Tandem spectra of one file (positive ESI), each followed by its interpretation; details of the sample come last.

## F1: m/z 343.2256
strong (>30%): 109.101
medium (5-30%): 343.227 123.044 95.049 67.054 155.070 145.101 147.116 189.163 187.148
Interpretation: Ion formula C22H31O3+; adduct and structure open. Class: Prenol lipids. Confidence 1.00. RT 5.6 min.
Peak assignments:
343.227 = C22H31O3+ (precursor)
189.163 = C14H21+ loss of C8H10O3
187.148 = C14H19+ loss of C8H12O3
155.070 = C8H11O3+ loss of C14H20
147.116 = C11H15+ loss of C11H16O3
145.101 = C11H13+ loss of C11H18O3
123.044 = C7H7O2+
109.101 = C8H13+
95.049 = C6H7O+
67.054 = C5H7+

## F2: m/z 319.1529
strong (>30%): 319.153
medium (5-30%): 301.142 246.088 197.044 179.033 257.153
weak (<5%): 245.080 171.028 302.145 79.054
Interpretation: C18H23O5+; most likely C18H22O5 as [M+H]+. No structure assigned. Confidence 0.94. RT 5.6 min.
Peak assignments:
319.153 = C18H23O5+ (precursor)
301.142 = C18H21O4+ loss of H2O
257.153 = C17H21O2+ loss of CH2O3
246.088 = C14H14O4+•
245.080 = C14H13O4+ loss of C4H10O
197.044 = C9H9O5+ loss of C9H14
179.033 = C9H7O4+ loss of C9H16O
171.028 = C7H7O5+ loss of C11H16
79.054 = C6H7+

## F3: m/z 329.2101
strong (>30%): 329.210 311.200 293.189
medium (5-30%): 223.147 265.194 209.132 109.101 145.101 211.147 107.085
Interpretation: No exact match. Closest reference: 5,9-dimethyltetracyclo[11.2.1.0,.0,]hexadecane-5,14-dicarboxylic acid, CC1(C(=O)O)CCCC2(C)C3CCC4CC3(CCC12)CC4C(=O)O ([M+H-H2O]+ 317.2111), shifted by +12.0000 (+C). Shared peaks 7, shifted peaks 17. That gives C21H29O3+. The formula is firmer than the structure. RT 5.7 min.
Peak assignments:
329.210 = C21H29O3+ (precursor)
311.200 = C21H27O2+ loss of H2O
293.189 = C21H25O+ loss of 2 H2O
265.194 = C20H25+ loss of CH2O2 + H2O
223.147 = C17H19+ loss of C4H10O3
211.147 = C16H19+ loss of C5H10O3
209.132 = C16H17+ loss of C5H12O3
145.101 = C11H13+ loss of C10H16O3
107.085 = C8H11+

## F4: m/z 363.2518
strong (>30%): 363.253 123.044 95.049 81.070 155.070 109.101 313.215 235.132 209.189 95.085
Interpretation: Ion formula C22H35O4+; adduct and structure open. Class: Prenol lipids. Confidence 1.00. RT 5.9 min.
Peak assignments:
363.253 = C22H35O4+ (precursor)
313.215 = C21H29O2+ loss of CH6O2
235.132 = C14H19O3+ loss of C8H16O
209.189 = C14H25O+ loss of C8H10O3
155.070 = C8H11O3+
123.044 = C7H7O2+
109.101 = C8H13+
95.085 = C7H11+
95.049 = C6H7O+
81.070 = C6H9+

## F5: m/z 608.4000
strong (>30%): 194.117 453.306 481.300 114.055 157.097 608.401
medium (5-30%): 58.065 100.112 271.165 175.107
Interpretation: C31H54N5O7+; most likely C31H53N5O7 as [M+H]+. No structure assigned. Class: Peptidomimetics. Confidence 1.00. RT 5.8 min.
Peak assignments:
608.401 = C31H54N5O7+ (precursor)
481.300 = C24H41N4O6+ loss of C7H13NO
453.306 = C23H41N4O5+ loss of C8H13NO2
271.165 = C13H23N2O4+
194.117 = C11H16NO2+
175.107 = C7H15N2O3+
157.097 = C7H13N2O2+
114.055 = C5H8NO2+
100.112 = C6H14N+
58.065 = C3H8N+
Ranked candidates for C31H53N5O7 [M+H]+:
0.07 CCC(C)C1NC(=O)C2CCCN2C(=O)C(C(C)CC)OC(=O)CCNC(=O)C(C)N(C)C(=O)C(C(C)CC)N(C)C1=O
0.06 CCC(C)C1N=C(O)C2CCCN2C(=O)C(CC(C)C)OC(=O)CCN=C(O)C(C)N(C)C(=O)C(C(C)CC)N(C)C1=O
0.87 something else

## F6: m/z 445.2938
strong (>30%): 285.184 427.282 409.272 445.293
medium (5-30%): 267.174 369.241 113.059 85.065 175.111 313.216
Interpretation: Ion formula C27H41O5+; adduct and structure open. Class: Steroids and steroid derivatives. Confidence 1.00. RT 5.8 min.
Peak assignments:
445.293 = C27H41O5+ (precursor)
427.282 = C27H39O4+ loss of H2O
409.272 = C27H37O3+ loss of 2 H2O
369.241 = C24H33O3+ loss of C3H8O2
313.216 = C21H29O2+ loss of C6H12O3
285.184 = C19H25O2+ loss of C8H16O3
267.174 = C19H23O+ loss of C8H18O4
175.111 = C12H15O+
113.059 = C6H9O2+
85.065 = C5H9O+

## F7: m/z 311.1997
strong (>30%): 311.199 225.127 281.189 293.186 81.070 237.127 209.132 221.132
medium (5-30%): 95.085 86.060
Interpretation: Ion formula C21H27O2+; adduct and structure open. Confidence 0.97. RT 5.9 min.
Peak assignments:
311.199 = C21H27O2+ (precursor)
281.189 = C20H25O+ loss of CH2O
237.127 = C17H17O+ loss of C4H10O
225.127 = C16H17O+ loss of C5H10O
221.132 = C17H17+ loss of C4H10O2
209.132 = C16H17+ loss of C5H10O2
95.085 = C7H11+
81.070 = C6H9+

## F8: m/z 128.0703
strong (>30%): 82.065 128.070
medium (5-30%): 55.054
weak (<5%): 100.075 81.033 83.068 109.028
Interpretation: Ion formula C6H10NO2+; adduct and structure open. Confidence 1.00. RT 5.7 min.
Peak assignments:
128.070 = C6H10NO2+ (precursor)
100.075 = C5H10NO+ loss of CO
82.065 = C5H8N+ loss of CH2O2
55.054 = C4H7+ loss of C2H3NO2

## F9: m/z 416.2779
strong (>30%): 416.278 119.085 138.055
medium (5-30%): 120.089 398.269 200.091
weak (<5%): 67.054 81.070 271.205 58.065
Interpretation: C25H38NO4+; most likely C25H37NO4 as [M+H]+. No structure assigned. Confidence 0.89. RT 5.9 min.
Peak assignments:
416.278 = C25H38NO4+ (precursor)
398.269 = C25H36NO3+ loss of H2O
200.091 = C9H14NO4+
138.055 = C7H8NO2+
119.085 = C9H11+
Ranked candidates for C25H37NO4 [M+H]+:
0.21 CC1CC(C)C2C(C=CC(C3(C)OC3C)C2C(=O)C2=C(O)C(C(C)C)N(C)C2=O)C1
0.79 something else

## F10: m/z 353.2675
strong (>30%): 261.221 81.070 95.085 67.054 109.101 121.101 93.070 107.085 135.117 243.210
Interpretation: [M+H]+ of MG 18:3, C21H36O4. Confidence 0.93. RT 5.9 min.
Peak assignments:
261.221 = C18H29O+ loss of C3H8O3
243.210 = C18H27+ loss of C3H10O4
135.117 = C10H15+
109.101 = C8H13+
107.085 = C8H11+
95.085 = C7H11+
93.070 = C7H9+
81.070 = C6H9+
67.054 = C5H7+

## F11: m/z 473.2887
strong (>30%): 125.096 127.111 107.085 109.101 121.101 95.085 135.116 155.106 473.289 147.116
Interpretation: Ion formula C28H41O6+; adduct and structure open. Confidence 0.99. RT 6.0 min.
Peak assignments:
473.289 = C28H41O6+ (precursor)
155.106 = C9H15O2+
147.116 = C11H15+
135.116 = C10H15+
127.111 = C8H15O+
125.096 = C8H13O+
109.101 = C8H13+
107.085 = C8H11+
95.085 = C7H11+

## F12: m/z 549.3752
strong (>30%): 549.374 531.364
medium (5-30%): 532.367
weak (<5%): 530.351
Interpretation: C30H54NaO7+; most likely C30H54O7 as [M+Na]+. No structure assigned. Confidence 0.98. RT 5.8 min.
Peak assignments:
549.374 = C30H54NaO7+ (precursor)
531.364 = C30H52NaO6+ loss of H2O
Ranked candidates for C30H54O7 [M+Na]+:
0.04 CC(=CCCC=C(C)CC(O)C(O)C1(C)CCC(C(C)(C)O)O1)CCC(O)C1(C)CCC(C(C)(C)O)O1 (in silico)
0.04 CC(C)C(CCC(C)C1CC(O)C2C1(C)CCC1C2(O)CC(O)C2(O)CC(O)CCC12C)C(O)C(C)O
0.03 CC(=CCCC(C)(O)C(O)CCC(C)=CCCC=C(C)CC(O)C(O)C(C)(O)CCC=C(C)CO)CO (in silico)
0.89 something else

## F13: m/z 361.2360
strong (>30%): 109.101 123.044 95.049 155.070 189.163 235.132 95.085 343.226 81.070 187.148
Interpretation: Ion formula C22H33O4+; adduct and structure open. Class: Prenol lipids. Confidence 1.00. RT 5.7 min.
Peak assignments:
343.226 = C22H31O3+ loss of H2O
235.132 = C14H19O3+ loss of C8H14O
189.163 = C14H21+ loss of C8H12O4
187.148 = C14H19+ loss of C8H14O4
155.070 = C8H11O3+
123.044 = C7H7O2+
109.101 = C8H13+
95.085 = C7H11+
95.049 = C6H7O+
81.070 = C6H9+

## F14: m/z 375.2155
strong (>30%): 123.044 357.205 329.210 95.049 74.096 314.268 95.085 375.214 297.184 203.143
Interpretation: C22H31O5+; most likely C22H30O5 as [M+H]+. No structure assigned. Class: Prenol lipids. Confidence 0.96. RT 5.6 min.
Peak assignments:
375.214 = C22H31O5+ (precursor)
357.205 = C22H29O4+ loss of H2O
329.210 = C21H29O3+ loss of CH2O2
297.184 = C20H25O2+ loss of C2H6O3
203.143 = C14H19O+ loss of C8H12O4
123.044 = C7H7O2+
95.085 = C7H11+
95.049 = C6H7O+

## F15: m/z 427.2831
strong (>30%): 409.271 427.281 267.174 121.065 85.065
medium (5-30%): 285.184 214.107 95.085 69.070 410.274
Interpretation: Ion formula C27H39O4+; adduct and structure open. Class: Steroids and steroid derivatives. Confidence 1.00. RT 5.9 min.
Peak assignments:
427.281 = C27H39O4+ (precursor)
409.271 = C27H37O3+ loss of H2O
285.184 = C19H25O2+ loss of C8H14O2
267.174 = C19H23O+ loss of C8H16O3
121.065 = C8H9O+
95.085 = C7H11+
85.065 = C5H9O+
69.070 = C5H9+

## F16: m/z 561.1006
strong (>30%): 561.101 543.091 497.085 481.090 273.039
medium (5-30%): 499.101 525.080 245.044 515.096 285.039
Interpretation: Ion formula C29H21O12+; adduct and structure open. Confidence 0.99. RT 5.6 min.
Peak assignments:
561.101 = C29H21O12+ (precursor)
543.091 = C29H19O11+ loss of H2O
525.080 = C29H17O10+ loss of 2 H2O
515.096 = C28H19O10+ loss of CH2O2
499.101 = C28H19O9+ loss of CH2O3
497.085 = C28H17O9+ loss of CH2O2 + H2O
481.090 = C28H17O8+ loss of CH4O4
285.039 = C15H9O6+
273.039 = C14H9O6+
245.044 = C13H9O5+

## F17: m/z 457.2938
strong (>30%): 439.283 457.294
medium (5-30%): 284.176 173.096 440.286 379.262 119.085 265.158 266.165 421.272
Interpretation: Ion formula C28H41O5+; adduct and structure open. Confidence 0.99. RT 5.7 min.
Peak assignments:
457.294 = C28H41O5+ (precursor)
439.283 = C28H39O4+ loss of H2O
421.272 = C28H37O3+ loss of 2 H2O
379.262 = C26H35O2+ loss of C2H6O3
284.176 = C19H24O2+•
265.158 = C19H21O+ loss of C9H20O4
173.096 = C12H13O+
119.085 = C9H11+

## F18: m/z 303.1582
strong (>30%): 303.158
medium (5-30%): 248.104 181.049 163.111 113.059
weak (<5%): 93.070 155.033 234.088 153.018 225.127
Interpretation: Ion formula C18H23O4+; adduct and structure open. Confidence 0.98. RT 5.6 min.
Peak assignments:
303.158 = C18H23O4+ (precursor)
248.104 = C14H16O4+•
234.088 = C13H14O4+•
225.127 = C16H17O+ loss of C2H6O3
181.049 = C9H9O4+ loss of C9H14
163.111 = C11H15O+ loss of C7H8O3
155.033 = C7H7O4+ loss of C11H16
153.018 = C7H5O4+ loss of C11H18
113.059 = C6H9O2+ loss of C12H14O2
93.070 = C7H9+

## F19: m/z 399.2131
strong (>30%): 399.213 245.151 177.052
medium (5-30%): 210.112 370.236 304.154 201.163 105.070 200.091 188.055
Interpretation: C22H32NaO5+; most likely C22H32O5 as [M+Na]+. No structure assigned. Confidence 0.91. RT 5.7 min.
Peak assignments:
399.213 = C22H32NaO5+ (precursor)
245.151 = C14H22NaO2+ loss of C8H10O3
201.163 = C15H21+ loss of C7H11NaO5
177.052 = C8H10NaO3+
105.070 = C8H9+

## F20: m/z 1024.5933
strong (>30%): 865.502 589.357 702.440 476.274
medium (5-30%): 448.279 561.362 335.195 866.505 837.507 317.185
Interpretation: No confident match or formula. RT 5.7 min.

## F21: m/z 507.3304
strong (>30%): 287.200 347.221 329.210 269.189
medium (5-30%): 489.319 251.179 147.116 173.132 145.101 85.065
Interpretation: Ion formula C29H47O7+; adduct and structure open. Confidence 1.00. RT 6.1 min.
Peak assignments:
489.319 = C29H45O6+ loss of H2O
347.221 = C21H31O4+ loss of C8H16O3
329.210 = C21H29O3+ loss of C8H18O4
287.200 = C19H27O2+
269.189 = C19H25O+
251.179 = C19H23+
173.132 = C13H17+
147.116 = C11H15+
145.101 = C11H13+
85.065 = C5H9O+

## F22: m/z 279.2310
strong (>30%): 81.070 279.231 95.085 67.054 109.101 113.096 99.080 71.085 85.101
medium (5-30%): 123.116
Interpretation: Ion formula C18H31O2+; adduct and structure open. Class: Fatty Acyls. Confidence 1.00. RT 5.8 min.
Peak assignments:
279.231 = C18H31O2+ (precursor)
123.116 = C9H15+ loss of C9H16O2
113.096 = C7H13O+ loss of C11H18O
109.101 = C8H13+ loss of C10H18O2
99.080 = C6H11O+ loss of C12H20O
95.085 = C7H11+ loss of C11H20O2
85.101 = C6H13+ loss of C12H18O2
81.070 = C6H9+ loss of C12H22O2
71.085 = C5H11+
67.054 = C5H7+

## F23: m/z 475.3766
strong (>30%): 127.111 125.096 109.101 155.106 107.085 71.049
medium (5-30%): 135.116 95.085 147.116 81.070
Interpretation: Ion formula C30H51O4+; adduct and structure open. Class: Prenol lipids. Confidence 1.00. RT 5.6 min.
Peak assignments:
155.106 = C9H15O2+
147.116 = C11H15+
135.116 = C10H15+
127.111 = C8H15O+
125.096 = C8H13O+
109.101 = C8H13+
107.085 = C8H11+
95.085 = C7H11+
81.070 = C6H9+
71.049 = C4H7O+

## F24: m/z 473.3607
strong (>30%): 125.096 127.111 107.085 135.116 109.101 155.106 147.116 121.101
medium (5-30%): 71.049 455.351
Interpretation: Ion formula C30H49O4+; adduct and structure open. Confidence 1.00. RT 5.9 min.
Peak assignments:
455.351 = C30H47O3+ loss of H2O
155.106 = C9H15O2+
147.116 = C11H15+
135.116 = C10H15+
127.111 = C8H15O+
125.096 = C8H13O+
109.101 = C8H13+
107.085 = C8H11+
71.049 = C4H7O+

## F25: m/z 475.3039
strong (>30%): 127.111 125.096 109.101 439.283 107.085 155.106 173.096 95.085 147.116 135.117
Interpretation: Ion formula C28H43O6+; adduct and structure open. Confidence 0.98. RT 5.7 min.
Peak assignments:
439.283 = C28H39O4+ loss of 2 H2O
173.096 = C12H13O+
155.106 = C9H15O2+
147.116 = C11H15+
135.117 = C10H15+
127.111 = C8H15O+
125.096 = C8H13O+
109.101 = C8H13+
107.085 = C8H11+
95.085 = C7H11+

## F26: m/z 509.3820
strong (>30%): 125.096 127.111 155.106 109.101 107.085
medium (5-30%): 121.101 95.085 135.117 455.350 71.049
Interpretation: C30H53O6+; most likely C30H52O6 as [M+H]+. No structure assigned. Class: Prenol lipids. Confidence 0.85. RT 5.9 min.
Peak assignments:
455.350 = C30H47O3+ loss of 3 H2O
155.106 = C9H15O2+
135.117 = C10H15+
127.111 = C8H15O+
125.096 = C8H13O+
109.101 = C8H13+
107.085 = C8H11+
95.085 = C7H11+
71.049 = C4H7O+

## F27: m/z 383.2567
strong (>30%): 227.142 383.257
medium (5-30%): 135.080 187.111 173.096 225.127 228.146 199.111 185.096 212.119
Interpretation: Ion formula C25H35O3+; adduct and structure open. Confidence 1.00. RT 6.0 min.
Peak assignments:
383.257 = C25H35O3+ (precursor)
227.142 = C16H19O+ loss of C9H16O2
225.127 = C16H17O+ loss of C9H18O2
199.111 = C14H15O+ loss of C11H20O2
187.111 = C13H15O+ loss of C12H20O2
185.096 = C13H13O+ loss of C12H22O2
173.096 = C12H13O+
135.080 = C9H11O+

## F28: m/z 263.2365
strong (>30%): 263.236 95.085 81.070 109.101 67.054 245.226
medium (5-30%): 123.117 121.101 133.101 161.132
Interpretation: Ion formula C18H31O+; adduct and structure open. Class: Fatty Acyls. Confidence 1.00. RT 6.1 min.
Peak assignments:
263.236 = C18H31O+ (precursor)
245.226 = C18H29+ loss of H2O
161.132 = C12H17+ loss of C6H14O
133.101 = C10H13+ loss of C8H18O
123.117 = C9H15+ loss of C9H16O
109.101 = C8H13+ loss of C10H18O
95.085 = C7H11+ loss of C11H20O
81.070 = C6H9+ loss of C12H22O
67.054 = C5H7+ loss of C13H24O

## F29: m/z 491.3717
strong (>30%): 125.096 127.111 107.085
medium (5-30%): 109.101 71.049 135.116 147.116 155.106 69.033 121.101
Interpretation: Ion formula C30H51O5+; adduct and structure open. Class: Prenol lipids. Confidence 1.00. RT 5.9 min.
Peak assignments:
155.106 = C9H15O2+
147.116 = C11H15+
135.116 = C10H15+
127.111 = C8H15O+
125.096 = C8H13O+
109.101 = C8H13+
107.085 = C8H11+
71.049 = C4H7O+
69.033 = C4H5O+

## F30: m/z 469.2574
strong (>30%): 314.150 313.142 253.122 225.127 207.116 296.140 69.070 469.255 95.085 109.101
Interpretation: Ion formula C28H37O6+; adduct and structure open. Confidence 0.98. RT 5.6 min.
Peak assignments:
469.255 = C28H37O6+ (precursor)
314.150 = C19H22O4+•
313.142 = C19H21O4+ loss of C9H16O2
296.140 = C19H20O3+•
253.122 = C17H17O2+
225.127 = C16H17O+
207.116 = C16H15+
109.101 = C8H13+
95.085 = C7H11+
69.070 = C5H9+

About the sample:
Source: Alternaria
MS platform: Q Exactive
Study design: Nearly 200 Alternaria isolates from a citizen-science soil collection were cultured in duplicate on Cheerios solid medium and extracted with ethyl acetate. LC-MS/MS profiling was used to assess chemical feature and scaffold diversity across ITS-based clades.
Material: fungal culture extract
Method: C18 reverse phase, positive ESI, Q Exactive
Time: 3 weeks
Extract: ethyl acetate
Study: Chemical and Genetic Fungal Diversity
MassIVE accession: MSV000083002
